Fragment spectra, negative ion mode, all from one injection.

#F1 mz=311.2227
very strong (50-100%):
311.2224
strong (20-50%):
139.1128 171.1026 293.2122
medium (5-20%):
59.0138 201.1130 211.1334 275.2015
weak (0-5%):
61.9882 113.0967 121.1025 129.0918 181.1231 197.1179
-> Composition C18H31O4-; not identified further. Estimated probability 1.00. Collision energy 27.5.
Peak assignments: 59.0138 = C2H3O2-; 113.0967 = C7H13O-; 121.1025 = C9H13-; 129.0918 = C7H13O2-; 139.1128 = C9H15O-; 171.1026 = C9H15O3-; 181.1231 = C11H17O2-; 201.1130 = C10H17O4-; 293.2122 = C18H29O3- (H2O lost); 311.2224 = C18H31O4- precursor

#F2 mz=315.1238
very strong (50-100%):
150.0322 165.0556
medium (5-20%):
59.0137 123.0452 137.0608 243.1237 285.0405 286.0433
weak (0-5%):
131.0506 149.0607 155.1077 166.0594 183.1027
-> Likely formula C18H20O5 ([M-H]-, ion C18H19O5-). Estimated probability 0.98. Collision energy 27.5.
Peak assignments: 59.0137 = C2H3O2-; 123.0452 = C7H7O2-; 131.0506 = C9H7O-; 137.0608 = C8H9O2-; 150.0322 = C8H6O3-•; 165.0556 = C9H9O3-

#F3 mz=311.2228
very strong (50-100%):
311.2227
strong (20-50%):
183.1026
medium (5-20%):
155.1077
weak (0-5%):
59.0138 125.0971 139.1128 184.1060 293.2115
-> Composition C18H31O4-; not identified further. Estimated probability 1.00. Collision energy 27.5.
Peak assignments: 59.0138 = C2H3O2-; 125.0971 = C8H13O-; 139.1128 = C9H15O-; 155.1077 = C9H15O2-; 183.1026 = C10H15O3-; 311.2227 = C18H31O4- precursor

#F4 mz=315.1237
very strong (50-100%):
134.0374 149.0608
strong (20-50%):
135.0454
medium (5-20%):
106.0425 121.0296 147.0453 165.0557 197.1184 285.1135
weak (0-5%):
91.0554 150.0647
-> Likely formula C18H20O5 ([M-H]-, ion C18H19O5-). Estimated probability 0.98. Collision energy 27.5.
Peak assignments: 91.0554 = C7H7-; 121.0296 = C7H5O2-; 134.0374 = C8H6O2-•; 135.0454 = C8H7O2-; 147.0453 = C9H7O2-; 149.0608 = C9H9O2-; 165.0557 = C9H9O3-; 285.1135 = C17H17O4- (CH2O lost)

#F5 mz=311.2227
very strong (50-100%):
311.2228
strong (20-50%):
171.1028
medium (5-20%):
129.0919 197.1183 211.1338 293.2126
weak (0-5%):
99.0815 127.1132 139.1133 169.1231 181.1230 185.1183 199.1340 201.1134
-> Composition C18H31O4-; not identified further. Estimated probability 1.00. Collision energy 27.5.
Peak assignments: 99.0815 = C6H11O-; 127.1132 = C8H15O-; 129.0919 = C7H13O2-; 139.1133 = C9H15O-; 169.1231 = C10H17O2-; 171.1028 = C9H15O3-; 185.1183 = C10H17O3-; 197.1183 = C11H17O3-; 199.1340 = C11H19O3-; 201.1134 = C10H17O4-; 211.1338 = C12H19O3-; 293.2126 = C18H29O3- (H2O lost); 311.2228 = C18H31O4- precursor

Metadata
Source given for the study: Sedum alfredii
Instrument: Q Exactive
Title: Reference metabolome of Sedum alfredii, several tissues, redundant spectra removed
